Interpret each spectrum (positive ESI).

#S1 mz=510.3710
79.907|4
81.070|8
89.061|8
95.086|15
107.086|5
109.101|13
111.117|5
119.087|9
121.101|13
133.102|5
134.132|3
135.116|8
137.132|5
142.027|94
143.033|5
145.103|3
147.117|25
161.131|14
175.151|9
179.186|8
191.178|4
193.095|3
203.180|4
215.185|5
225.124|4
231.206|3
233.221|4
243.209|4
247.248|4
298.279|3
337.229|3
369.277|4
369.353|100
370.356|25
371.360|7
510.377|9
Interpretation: [M+H]+ of C29H52NO4P; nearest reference CC(C)CCCC(C)C1CCC2C3CC=C4CC(OP(=O)(O)OCCN)CCC4(C)C3CCC12C, or a close isomer. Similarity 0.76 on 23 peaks. RT = 6.1 min.
Annotated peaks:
369.353: C27H45+
203.180: C15H23+
147.117: C11H15+
142.027: C2H9NO4P+
137.132: C10H17+
135.116: C10H15+
133.102: C10H13+
121.101: C9H13+
111.117: C8H15+
109.101: C8H13+
107.086: C8H11+
95.086: C7H11+
81.070: C6H9+

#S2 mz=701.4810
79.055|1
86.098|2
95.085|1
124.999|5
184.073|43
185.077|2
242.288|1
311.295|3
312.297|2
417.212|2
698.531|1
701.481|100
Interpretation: Unknown. RT = 6.7 min

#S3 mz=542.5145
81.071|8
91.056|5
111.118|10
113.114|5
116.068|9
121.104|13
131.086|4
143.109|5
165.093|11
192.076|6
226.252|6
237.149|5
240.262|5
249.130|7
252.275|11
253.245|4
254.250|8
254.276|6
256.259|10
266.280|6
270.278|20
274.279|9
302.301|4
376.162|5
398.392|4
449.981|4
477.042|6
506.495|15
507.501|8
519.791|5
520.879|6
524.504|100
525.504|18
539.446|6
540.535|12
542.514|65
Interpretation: Ion formula C33H68NO4+; adduct and structure open. Estimated probability 0.91. RT = 7.8 min.
Annotated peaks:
542.514: precursor
524.504: C33H66NO3+
506.495: C33H64NO2+
131.086: C10H11+
111.118: C8H15+

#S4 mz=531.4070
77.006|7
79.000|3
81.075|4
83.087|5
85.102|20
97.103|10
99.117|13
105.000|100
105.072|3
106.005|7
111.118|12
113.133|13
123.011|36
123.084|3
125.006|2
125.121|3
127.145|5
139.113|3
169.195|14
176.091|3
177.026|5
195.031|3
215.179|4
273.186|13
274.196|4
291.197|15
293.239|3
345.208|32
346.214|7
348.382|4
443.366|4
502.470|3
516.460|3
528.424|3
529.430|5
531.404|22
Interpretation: [M+H]+ of C30H58O5S; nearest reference CCCCCCCCCCCCOC(=O)CCSCCC(=O)OCCCCCCC(O)CCCCC, or a close isomer. Chain, branch and double-bond positions are not determined. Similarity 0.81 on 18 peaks. RT = 7.9 min.
Annotated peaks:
531.404: precursor
345.208: C18H33O4S+
273.186: C18H25O2+
169.195: C12H25+
123.011: C3H7O3S+
113.133: C8H17+
111.118: C8H15+
105.000: C3H5O2S+
99.117: C7H15+
77.006: C2H5OS+

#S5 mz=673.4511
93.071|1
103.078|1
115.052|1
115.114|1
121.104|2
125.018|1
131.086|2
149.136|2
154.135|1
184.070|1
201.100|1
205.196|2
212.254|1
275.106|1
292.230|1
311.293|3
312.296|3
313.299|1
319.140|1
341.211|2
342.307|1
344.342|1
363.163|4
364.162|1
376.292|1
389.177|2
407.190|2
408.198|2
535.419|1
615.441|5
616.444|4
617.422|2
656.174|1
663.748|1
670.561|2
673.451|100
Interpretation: Unassigned. RT = 6.3 min

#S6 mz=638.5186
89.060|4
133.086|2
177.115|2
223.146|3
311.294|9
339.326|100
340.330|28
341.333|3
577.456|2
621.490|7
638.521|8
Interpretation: C34H72NO9+; most likely C34H68O9 as [M+NH4]+. No structure assigned. Estimated probability 0.95. RT = 7.0 min.
Annotated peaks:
638.521: precursor
339.326: C22H43O2+
311.294: C20H39O2+
Structure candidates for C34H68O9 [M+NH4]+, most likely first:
CCCCCCCCCCCCCCCCCCCC(=O)OCCOCCOCCOCCOCCOCCOCCO (in silico) 0.18
CCCCCCCCC=CCCCCCCCCOCCOCCOCCOCCOCCOCCOCCOCCO 0.07
not listed 0.75

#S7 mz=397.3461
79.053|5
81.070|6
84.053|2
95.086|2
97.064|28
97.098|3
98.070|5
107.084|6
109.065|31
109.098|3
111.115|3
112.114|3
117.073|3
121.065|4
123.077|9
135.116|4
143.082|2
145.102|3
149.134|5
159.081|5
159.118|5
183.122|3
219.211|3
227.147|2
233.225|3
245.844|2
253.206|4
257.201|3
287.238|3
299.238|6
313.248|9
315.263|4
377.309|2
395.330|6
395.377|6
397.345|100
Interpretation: Ion formula C28H45O+; adduct and structure open. Estimated probability 0.94. RT = 8.3 min.
Annotated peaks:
397.345: precursor
299.238: C21H31O+
219.211: C16H27+
159.081: C11H11O+
145.102: C11H13+
135.116: C10H15+
121.065: C8H9O+
109.065: C7H9O+
97.064: C6H9O+
95.086: C7H11+
81.070: C6H9+
79.053: C6H7+
Structure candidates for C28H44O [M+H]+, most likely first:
C=CC(C)CCCC(C)C1CCC2C3CCC4=CC(=O)CCC4(C)C3CCC12C 0.14
C=C(C)C(C)CCC(C)C1CCC2C3CCC4=CC(=O)CCC4(C)C3CCC12C 0.09
CC(C)C(C)C=CC(C)C1CCC2C3CCC4=CC(=O)CCC4(C)C3CCC12C 0.08
CC(C)=CCCC(C)(C)C1CCC2C3CCC4=CC(=O)CCC4(C)C3CCC21C 0.08
CCC(C=CCC1CCC2C3CCC4=CC(=O)CCC4(C)C3CCC12C)C(C)C 0.07
not listed 0.54

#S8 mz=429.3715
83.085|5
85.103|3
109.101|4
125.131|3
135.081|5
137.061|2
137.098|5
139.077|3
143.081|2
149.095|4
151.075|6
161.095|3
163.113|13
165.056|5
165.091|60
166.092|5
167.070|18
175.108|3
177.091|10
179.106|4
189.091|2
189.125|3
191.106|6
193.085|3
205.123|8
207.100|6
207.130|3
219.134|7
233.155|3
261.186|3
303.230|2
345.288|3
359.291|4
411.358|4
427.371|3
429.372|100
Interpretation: Ion formula C29H49O2+; adduct and structure open. Estimated probability 0.97. RT = 8.1 min.
Annotated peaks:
429.372: precursor
191.106: C12H15O2+
189.091: C12H13O2+
179.106: C11H15O2+
177.091: C11H13O2+
165.091: C10H13O2+
151.075: C9H11O2+
149.095: C10H13O+
135.081: C9H11O+
109.101: C8H13+
83.085: C6H11+

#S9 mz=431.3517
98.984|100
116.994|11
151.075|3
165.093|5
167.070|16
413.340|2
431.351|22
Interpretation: No annotation. RT = 7.9 min

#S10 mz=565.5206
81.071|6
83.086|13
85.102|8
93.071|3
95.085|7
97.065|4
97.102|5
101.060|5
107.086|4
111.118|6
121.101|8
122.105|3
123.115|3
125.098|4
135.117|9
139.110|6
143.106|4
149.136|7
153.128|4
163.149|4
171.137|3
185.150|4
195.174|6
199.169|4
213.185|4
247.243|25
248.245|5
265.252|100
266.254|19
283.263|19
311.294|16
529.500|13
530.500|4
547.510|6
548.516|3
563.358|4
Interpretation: Ion formula C36H69O4+; adduct and structure open. Estimated probability 1.00. RT = 6.6 min.
Annotated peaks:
547.510: C36H67O3+
311.294: C20H39O2+
283.263: C18H35O2+
265.252: C18H33O+
247.243: C18H31+
213.185: C13H25O2+
199.169: C12H23O2+
195.174: C13H23O+
163.149: C12H19+
153.128: C10H17O+
143.106: C8H15O2+
135.117: C10H15+
121.101: C9H13+
107.086: C8H11+
101.060: C5H9O2+
95.085: C7H11+
85.102: C6H13+
83.086: C6H11+

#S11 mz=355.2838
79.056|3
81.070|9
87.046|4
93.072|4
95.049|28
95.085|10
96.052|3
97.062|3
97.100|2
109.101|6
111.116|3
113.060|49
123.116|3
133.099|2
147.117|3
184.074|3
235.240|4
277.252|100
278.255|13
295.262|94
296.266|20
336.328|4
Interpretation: C21H39O4+; most likely C21H38O4 as [M+H]+. No structure assigned. Estimated probability 0.96. RT = 5.9 min.
Annotated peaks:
277.252: C19H33O+
113.060: C6H9O2+
109.101: C8H13+
95.085: C7H11+
95.049: C6H7O+
81.070: C6H9+
Structure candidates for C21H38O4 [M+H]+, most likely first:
Persenone B, CCCCCCCCCCCCCC=CC(=O)CC(O)COC(C)=O 0.45
C=CCCCCCCCC(O)C1CC(OC(C)=O)C(CCCCC)O1 0.03
not listed 0.52

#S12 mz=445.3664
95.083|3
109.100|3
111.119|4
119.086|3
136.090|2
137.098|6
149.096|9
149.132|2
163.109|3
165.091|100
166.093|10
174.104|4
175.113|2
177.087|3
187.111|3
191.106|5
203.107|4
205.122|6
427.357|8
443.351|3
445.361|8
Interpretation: Ion formula C29H49O3+; adduct and structure open. Class: Prenol lipids. Estimated probability 1.00. RT = 7.0 min.
Annotated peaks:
427.357: C29H47O2+
205.122: C13H17O2+
191.106: C12H15O2+
165.091: C10H13O2+
149.096: C10H13O+
Structure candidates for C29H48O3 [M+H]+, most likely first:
Cc1c(C)c2c(c(C)c1O)CC(=O)C(C)(CCCC(C)CCCC(C)CCCC(C)C)O2 0.07
Cc1c(C)c2c(c(C)c1O)CCC(C)(CCCC(C)CCCC(C)CCCC(C)C=O)O2 (in silico) 0.05
not listed 0.88

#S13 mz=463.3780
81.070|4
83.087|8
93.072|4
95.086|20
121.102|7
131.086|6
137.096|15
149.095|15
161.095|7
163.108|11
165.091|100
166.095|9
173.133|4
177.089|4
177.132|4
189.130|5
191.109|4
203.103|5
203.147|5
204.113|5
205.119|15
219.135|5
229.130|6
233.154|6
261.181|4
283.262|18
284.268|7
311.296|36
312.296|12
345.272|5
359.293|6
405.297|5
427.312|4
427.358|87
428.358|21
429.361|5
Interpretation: C29H51O4+; most likely C29H50O4 as [M+H]+. No structure assigned. Estimated probability 0.94. RT = 5.9 min.
Annotated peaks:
427.358: C29H47O2+
359.293: C24H39O2+
283.262: C18H35O2+
233.154: C15H21O2+
173.133: C13H17+
165.091: C10H13O2+
161.095: C11H13O+
149.095: C10H13O+
137.096: C9H13O+
131.086: C10H11+
121.102: C9H13+
95.086: C7H11+
81.070: C6H9+
Structure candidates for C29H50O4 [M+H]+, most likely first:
Cc1c(C)c2c(c(C)c1O)CCC(C)(CCCC(C)CCCC(C)(O)CCCC(C)(C)O)O2 0.11
Cc1c(C)c2c(c(C)c1O)CC(OO)C(C)(CCCC(C)CCCC(C)CCCC(C)C)O2 0.03
not listed 0.86

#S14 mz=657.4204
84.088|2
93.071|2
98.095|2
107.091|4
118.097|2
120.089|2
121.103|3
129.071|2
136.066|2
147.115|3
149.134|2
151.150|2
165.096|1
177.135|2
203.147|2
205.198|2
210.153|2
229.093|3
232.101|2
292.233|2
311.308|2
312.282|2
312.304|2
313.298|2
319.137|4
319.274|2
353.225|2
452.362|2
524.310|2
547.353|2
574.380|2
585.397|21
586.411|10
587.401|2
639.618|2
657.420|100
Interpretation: Unassigned. RT = 6.7 min

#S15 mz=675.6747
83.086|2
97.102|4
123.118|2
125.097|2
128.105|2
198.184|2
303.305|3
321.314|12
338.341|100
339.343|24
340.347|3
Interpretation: Ion formula C44H87N2O2+; adduct and structure open. Class: Fatty Acyls. Estimated probability 0.99. RT = 7.3 min.
Annotated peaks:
338.341: C22H44NO+

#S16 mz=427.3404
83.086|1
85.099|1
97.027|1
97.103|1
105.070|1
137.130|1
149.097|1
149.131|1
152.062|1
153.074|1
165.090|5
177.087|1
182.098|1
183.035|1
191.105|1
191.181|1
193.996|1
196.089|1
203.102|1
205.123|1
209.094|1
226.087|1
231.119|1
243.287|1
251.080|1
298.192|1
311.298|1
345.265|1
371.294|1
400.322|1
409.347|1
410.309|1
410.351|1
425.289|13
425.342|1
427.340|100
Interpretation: No confident match or formula. RT = 6.0 min

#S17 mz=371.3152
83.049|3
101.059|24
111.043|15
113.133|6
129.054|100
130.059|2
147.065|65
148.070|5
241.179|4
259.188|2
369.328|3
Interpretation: Di(2-ethylhexyl) adipate, C22H42O4, [M+H]+, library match (level 2). SMILES CCCCC(CC)COC(=O)CCCCC(=O)OCC(CC)CCCC. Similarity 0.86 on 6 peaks. RT = 7.1 min.
Annotated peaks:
147.065: C6H11O4+
129.054: C6H9O3+
101.059: C5H9O2+

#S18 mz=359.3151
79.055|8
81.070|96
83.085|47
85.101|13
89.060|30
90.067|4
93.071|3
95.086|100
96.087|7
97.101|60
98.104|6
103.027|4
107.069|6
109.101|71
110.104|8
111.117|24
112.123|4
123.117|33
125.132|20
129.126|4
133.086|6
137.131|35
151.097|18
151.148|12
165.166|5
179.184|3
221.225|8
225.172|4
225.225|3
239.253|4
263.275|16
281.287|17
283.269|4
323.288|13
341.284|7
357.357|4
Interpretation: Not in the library, but it fragments like 2,4-dihydroxyheptadecyl acetate (CCCCCCCCCCCCCC(O)CC(O)COC(C)=O) offset by +28.0313 = +C2H4. That gives C21H42O4 ([M+H]+). Reads as C2H4 more (chain two carbons longer, or two methyls). Treat the relationship as a lead only. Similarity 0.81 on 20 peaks. RT = 6.1 min.
Annotated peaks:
151.148: C11H19+
137.131: C10H17+
125.132: C9H17+
123.117: C9H15+
111.117: C8H15+
109.101: C8H13+
97.101: C7H13+
95.086: C7H11+
93.071: C7H9+
83.085: C6H11+
81.070: C6H9+
79.055: C6H7+

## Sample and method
Organism: Homo sapiens
Acquired on: maXis
Preparation in this study: Fecal extracts analysed by untargeted LC-MS/MS on a Bruker maXis qTOF mass spectrometer.
Sample metadata: plant types per week: fewer than 5; material: feces; method: maXis qTOF LC-MS/MS
Study: Feature-Based Molecular Networking Workshop - American Gut subset with metadata for plant consumption
Keywords: AMG, workshop, feature-based molecular networking
Accession: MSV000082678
